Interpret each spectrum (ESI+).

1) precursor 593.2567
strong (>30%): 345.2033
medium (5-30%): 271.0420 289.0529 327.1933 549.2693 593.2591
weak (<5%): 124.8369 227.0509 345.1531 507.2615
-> C28H42NaO12+; most likely C28H42O12 as [M+Na]+. No structure assigned. tR 11.5 min.

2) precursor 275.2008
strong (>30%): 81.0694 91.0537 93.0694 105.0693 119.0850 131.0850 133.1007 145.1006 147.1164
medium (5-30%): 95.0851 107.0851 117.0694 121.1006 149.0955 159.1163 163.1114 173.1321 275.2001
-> Peaks explained: 133.1007 C10H13+, 105.0693 C8H9+. The ion is C18H27O2+. Likely class: Fatty Acyls. tR 11.5 min.

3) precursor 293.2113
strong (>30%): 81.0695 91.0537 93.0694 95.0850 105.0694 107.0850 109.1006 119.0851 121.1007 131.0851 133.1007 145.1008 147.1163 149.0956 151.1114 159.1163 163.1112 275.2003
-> Assigned ions: 119.0851 C9H11+, 107.0850 C8H11+, 81.0695 C6H9+. The ion is C18H29O3+. Likely class: Fatty Acyls. tR 11.6 min.

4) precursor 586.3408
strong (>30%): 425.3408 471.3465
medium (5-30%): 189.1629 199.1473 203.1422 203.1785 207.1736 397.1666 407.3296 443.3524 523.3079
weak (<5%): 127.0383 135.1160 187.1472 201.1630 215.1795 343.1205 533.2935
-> Main product ions: 425.3408 C29H45O2+, 207.1736 C14H23O+, 203.1422 C14H19O+. C30H52NO8S+; most likely C30H48O8S as [M+NH4]+. No structure assigned. Likely class: Prenol lipids. tR 11.6 min.

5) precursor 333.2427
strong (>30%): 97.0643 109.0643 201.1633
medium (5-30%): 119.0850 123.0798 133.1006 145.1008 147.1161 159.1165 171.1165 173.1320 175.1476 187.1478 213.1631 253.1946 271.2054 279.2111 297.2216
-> Fragment formulas: 109.0643 C7H9O+, 97.0643 C6H9O+. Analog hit: testosterone acetate | CC(=O)OC1CCC2C3CCC4=CC(=O)CCC4(C)C3CCC12C | [M+H]+ | delta +2.0157 | +H2. 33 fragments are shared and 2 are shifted. Likely C21H32O3, observed as [M+H]+. Probably two more hydrogens (a reduced form); the site is not known. The link is tentative. tR 11.6 min.

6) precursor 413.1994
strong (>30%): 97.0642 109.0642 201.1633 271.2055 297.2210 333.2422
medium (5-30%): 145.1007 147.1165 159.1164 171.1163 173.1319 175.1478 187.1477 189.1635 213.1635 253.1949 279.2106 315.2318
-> Main product ions: 333.2422 C21H33O3+, 109.0642 C7H9O+, 97.0642 C6H9O+. C21H33O6S+; most likely C21H32O6S as [M+H]+. No structure assigned. tR 11.6 min.

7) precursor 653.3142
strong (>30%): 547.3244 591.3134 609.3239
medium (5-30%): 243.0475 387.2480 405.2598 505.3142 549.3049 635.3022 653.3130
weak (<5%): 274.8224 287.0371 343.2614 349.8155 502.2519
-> Main product ions: 609.3239 C34H43F2N4O4+, 591.3134 C34H41F2N4O3+, 547.3244 C32H43N4O4+, 505.3142 C30H41N4O3+. Formula only (level 4): C35H42F2N4O6, [M+H]+. tR 11.6 min.

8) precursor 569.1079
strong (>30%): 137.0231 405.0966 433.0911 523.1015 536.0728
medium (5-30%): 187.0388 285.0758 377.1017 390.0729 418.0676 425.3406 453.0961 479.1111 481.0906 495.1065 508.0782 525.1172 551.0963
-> C31H21O11+; most likely C31H20O11 as [M+H]+. No structure assigned. tR 11.6 min.

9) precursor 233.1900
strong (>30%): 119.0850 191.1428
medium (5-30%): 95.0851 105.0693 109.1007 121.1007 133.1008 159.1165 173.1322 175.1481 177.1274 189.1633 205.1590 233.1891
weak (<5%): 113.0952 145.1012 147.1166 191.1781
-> Main product ions: 191.1428 C13H19O+, 177.1274 C12H17O+, 173.1322 C13H17+, 133.1008 C10H13+, 119.0850 C9H11+, 95.0851 C7H11+. The ion is C16H25O+. tR 11.7 min.

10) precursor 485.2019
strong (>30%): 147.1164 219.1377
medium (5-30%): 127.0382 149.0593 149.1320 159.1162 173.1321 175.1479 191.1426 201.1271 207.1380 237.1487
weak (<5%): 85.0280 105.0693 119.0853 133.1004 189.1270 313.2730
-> Main product ions: 219.1377 C14H19O2+, 147.1164 C11H15+. The ion is C23H33O11+. tR 11.7 min.

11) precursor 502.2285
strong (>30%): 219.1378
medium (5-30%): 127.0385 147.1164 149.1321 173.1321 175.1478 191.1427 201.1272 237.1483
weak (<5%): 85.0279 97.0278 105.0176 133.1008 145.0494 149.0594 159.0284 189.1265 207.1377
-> Peaks explained: 219.1378 C14H19O2+, 147.1164 C11H15+. C23H36NO11+; most likely C23H32O11 as [M+NH4]+. No structure assigned. tR 11.7 min.

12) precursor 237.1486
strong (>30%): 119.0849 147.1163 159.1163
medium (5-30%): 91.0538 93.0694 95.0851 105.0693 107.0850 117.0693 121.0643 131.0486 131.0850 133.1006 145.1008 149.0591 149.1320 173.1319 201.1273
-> Peaks explained: 159.1163 C12H15+, 147.1163 C11H15+, 119.0849 C9H11+. The ion is C14H21O3+. tR 11.7 min.

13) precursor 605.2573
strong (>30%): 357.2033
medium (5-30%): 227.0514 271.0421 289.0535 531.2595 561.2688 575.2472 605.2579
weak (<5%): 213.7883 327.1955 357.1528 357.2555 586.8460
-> Peaks explained: 357.2033 C20H30NaO4+, 271.0421 C9H12NaO8+. C29H42NaO12+; most likely C29H42O12 as [M+Na]+. No structure assigned. Likely class: Prenol lipids. tR 11.8 min.

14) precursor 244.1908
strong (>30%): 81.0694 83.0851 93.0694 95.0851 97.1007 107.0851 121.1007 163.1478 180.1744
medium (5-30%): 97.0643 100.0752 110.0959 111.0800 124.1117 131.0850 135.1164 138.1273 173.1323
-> Main product ions: 180.1744 C12H22N+, 95.0851 C7H11+, 83.0851 C6H11+, 81.0694 C6H9+. The ion is C13H26NO3+. Likely class: Fatty Acyls. tR 11.9 min.

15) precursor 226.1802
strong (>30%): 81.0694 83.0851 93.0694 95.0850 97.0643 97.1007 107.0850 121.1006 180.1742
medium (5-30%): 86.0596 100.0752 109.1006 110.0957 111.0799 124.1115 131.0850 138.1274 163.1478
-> Fragments: 107.0850 C8H11+, 95.0850 C7H11+, 83.0851 C6H11+, 81.0694 C6H9+. Level 3: related to the [M+H-H2O]+ ion of Brassylic acid, O=C(O)CCCCCCCCCCCC(=O)O, with +HN -O (-0.9840 Da). 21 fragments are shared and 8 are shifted. Ion formula C13H24NO2+. Reads as O replaced by NH (such as acid to amide). The link is tentative. tR 11.9 min.

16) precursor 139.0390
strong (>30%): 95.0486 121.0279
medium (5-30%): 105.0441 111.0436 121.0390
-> Fragment formulas: 121.0279 C7H5O2+, 111.0436 C6H7O2+, 95.0486 C6H7O+. C7H7O3+; most likely C7H6O3 as [M+H]+. No structure assigned. Likely class: Benzene and substituted derivatives. tR 12.0 min.
Ranked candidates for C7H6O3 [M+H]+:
- 4-Hydroxybenzoic acid, O=C(O)c1ccc(O)cc1: 20%
- 3-hydroxybenzoic acid, O=C(O)c1cccc(O)c1: 12%
- Salicylic acid, O=C(O)c1ccccc1O: 3%
- not listed: 65%

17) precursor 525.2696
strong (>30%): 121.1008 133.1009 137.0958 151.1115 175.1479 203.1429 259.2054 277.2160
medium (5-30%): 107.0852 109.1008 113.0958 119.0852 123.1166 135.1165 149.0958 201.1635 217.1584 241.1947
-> Fragment formulas: 277.2160 C18H29O2+, 259.2054 C18H27O+, 175.1479 C13H19+, 133.1009 C10H13+. The ion is C27H41O10+. tR 12.0 min.

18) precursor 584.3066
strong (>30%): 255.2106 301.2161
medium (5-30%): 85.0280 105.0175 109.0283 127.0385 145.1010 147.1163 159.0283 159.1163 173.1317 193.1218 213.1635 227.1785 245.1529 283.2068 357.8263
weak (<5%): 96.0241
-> Peaks explained: 301.2161 C20H29O2+, 255.2106 C19H27+, 227.1785 C17H23+, 147.1163 C11H15+, 127.0385 C6H7O3+, 85.0280 C4H5O2+. C29H46NO11+; most likely C29H42O11 as [M+NH4]+. No structure assigned. tR 12.2 min.

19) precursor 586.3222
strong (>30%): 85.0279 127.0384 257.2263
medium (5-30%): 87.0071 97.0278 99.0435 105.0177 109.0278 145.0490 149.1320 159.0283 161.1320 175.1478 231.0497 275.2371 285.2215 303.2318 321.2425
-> Peaks explained: 257.2263 C19H29+, 127.0384 C6H7O3+, 105.0177 C3H5O4+, 85.0279 C4H5O2+. C29H48NO11+; most likely C29H44O11 as [M+NH4]+. No structure assigned. tR 12.2 min.

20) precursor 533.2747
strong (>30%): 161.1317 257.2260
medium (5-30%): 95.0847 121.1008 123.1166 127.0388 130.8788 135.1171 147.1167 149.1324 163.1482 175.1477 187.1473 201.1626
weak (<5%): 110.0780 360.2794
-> The ion is C29H41O9+. Another ion of the same compound would help confirm this. tR 12.2 min.

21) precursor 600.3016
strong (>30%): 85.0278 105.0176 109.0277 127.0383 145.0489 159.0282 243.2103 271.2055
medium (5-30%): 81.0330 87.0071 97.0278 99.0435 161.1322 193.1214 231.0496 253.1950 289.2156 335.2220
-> Fragment formulas: 271.2055 C19H27O+, 243.2103 C18H27+, 159.0282 C6H7O5+, 145.0489 C6H9O4+, 127.0383 C6H7O3+, 85.0278 C4H5O2+. C29H46NO12+; most likely C29H42O12 as [M+NH4]+. No structure assigned. tR 12.3 min.

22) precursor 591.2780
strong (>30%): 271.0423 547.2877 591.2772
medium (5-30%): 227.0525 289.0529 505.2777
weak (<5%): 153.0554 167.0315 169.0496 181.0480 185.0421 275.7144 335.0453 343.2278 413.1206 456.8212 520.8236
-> Main product ions: 505.2777 C28H41O8+, 289.0529 C9H14NaO9+, 271.0423 C9H12NaO8+, 227.0525 C8H12NaO6+, 185.0421 C6H10NaO5+, 167.0315 C6H8NaO4+. C29H44NaO11+; most likely C29H44O11 as [M+Na]+. No structure assigned. tR 12.3 min.

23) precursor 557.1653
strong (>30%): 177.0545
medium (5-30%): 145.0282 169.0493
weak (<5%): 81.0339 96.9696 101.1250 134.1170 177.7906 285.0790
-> Peaks explained: 177.0545 C10H9O3+, 145.0282 C9H5O2+. The ion is C28H29O12+. Likely class: Cinnamic acids and derivatives. tR 12.4 min.

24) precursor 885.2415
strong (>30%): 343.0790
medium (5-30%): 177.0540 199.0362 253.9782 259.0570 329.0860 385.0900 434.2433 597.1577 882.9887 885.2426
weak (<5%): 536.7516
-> Main product ions: 597.1577 C30H29O13+, 385.0900 C20H17O8+, 343.0790 C18H15O7+, 329.0860 C14H17O9+, 199.0362 C10H8NaO3+, 177.0540 C10H9O3+. [M+Na]+ of C40H46O21: COc1cc(C=CC(=O)OCC2OC(COC(C)=O)(OC3OC(COC(C)=O)C(OC(C)=O)C(O)C3OC(C)=O)C(OC(=O)C=Cc3ccc(O)c(OC)c3)C2O)ccc1O, or an isomer much like it. Likely class: Carboxylic acids and derivatives. tR 12.4 min.
Ranked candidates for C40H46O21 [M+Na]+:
- COc1cc(C=CC(=O)OCC2OC(COC(C)=O)(OC3OC(COC(C)=O)C(OC(C)=O)C(O)C3OC(C)=O)C(OC(=O)C=Cc3ccc(O)c(OC)c3)C2O)ccc1O: 17%
- COc1cc(C=CC(=O)OCC2OC(COC(C)=O)(OC3OC(COC(C)=O)C(O)C(OC(C)=O)C3OC(C)=O)C(OC(=O)C=Cc3ccc(O)c(OC)c3)C2O)ccc1O: 10%
- COc1cc(C=CC(=O)OCC2OC(COC(C)=O)(OC3OC(COC(C)=O)C(OC(C)=O)C(OC(C)=O)C3O)C(OC(=O)C=Cc3ccc(O)c(OC)c3)C2O)ccc1O: 6%
- COc1cc(C=CC(=O)OCC2OC(CO)(OC3OC(COC(C)=O)C(OC(C)=O)C(O)C3OC(C)=O)C(OC(=O)C=Cc3ccc(OC(C)=O)c(OC)c3)C2O)ccc1O (in silico): 4%
- not listed: 63%

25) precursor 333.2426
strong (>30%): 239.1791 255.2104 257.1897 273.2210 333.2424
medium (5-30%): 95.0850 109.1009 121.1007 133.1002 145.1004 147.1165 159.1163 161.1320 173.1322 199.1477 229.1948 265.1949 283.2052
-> Fragments: 273.2210 C19H29O+, 255.2104 C19H27+, 239.1791 C18H23+. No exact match. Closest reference: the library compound, COC(=O)C1(C)CCCC2(C)C3CCC4CC3(CCC12)CC4C(=O)O ([M+H]+ 349.2373), shifted by -15.9949 (-O). (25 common, 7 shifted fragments) So [M+H]+ of C21H32O3. The scaffold is a hypothesis. tR 12.4 min.

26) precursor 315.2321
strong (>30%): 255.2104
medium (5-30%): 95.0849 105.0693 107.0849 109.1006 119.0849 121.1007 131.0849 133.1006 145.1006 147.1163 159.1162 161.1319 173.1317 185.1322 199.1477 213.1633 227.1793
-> Main product ions: 255.2104 C19H27+, 199.1477 C15H19+, 159.1162 C12H15+, 147.1163 C11H15+. The ion is C21H31O2+. tR 12.4 min.

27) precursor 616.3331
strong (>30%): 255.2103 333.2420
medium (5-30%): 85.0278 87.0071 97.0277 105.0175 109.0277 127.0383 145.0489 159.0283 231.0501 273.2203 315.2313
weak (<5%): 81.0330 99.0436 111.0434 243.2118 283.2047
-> Main product ions: 333.2420 C21H33O3+, 255.2103 C19H27+, 127.0383 C6H7O3+, 105.0175 C3H5O4+, 97.0277 C5H5O2+, 85.0278 C4H5O2+. C30H50NO12+; most likely C30H46O12 as [M+NH4]+. No structure assigned. Likely class: Prenol lipids. tR 12.5 min.

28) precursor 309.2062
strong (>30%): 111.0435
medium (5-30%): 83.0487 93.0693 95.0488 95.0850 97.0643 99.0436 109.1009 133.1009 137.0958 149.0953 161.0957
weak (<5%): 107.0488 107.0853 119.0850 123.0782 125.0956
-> Assigned ions: 111.0435 C6H7O2+, 99.0436 C5H7O2+, 97.0643 C6H9O+, 83.0487 C5H7O+. The ion is C18H29O4+. tR 12.5 min.

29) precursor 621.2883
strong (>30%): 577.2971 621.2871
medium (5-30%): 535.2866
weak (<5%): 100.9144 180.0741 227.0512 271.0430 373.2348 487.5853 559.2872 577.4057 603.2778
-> Main product ions: 577.2971 C29H46NaO10+, 535.2866 C27H44NaO9+, 227.0512 C8H12NaO6+. C30H46NaO12+; most likely C30H46O12 as [M+Na]+. No structure assigned. tR 12.5 min.

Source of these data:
Organism or sample type: Sorghum bicolor
Instrument: Orbitrap Fusion
Strain: accession PI29
Method: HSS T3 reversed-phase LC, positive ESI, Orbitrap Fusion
Material: root
Dataset: Sorghum Root Metabolomics
Accession: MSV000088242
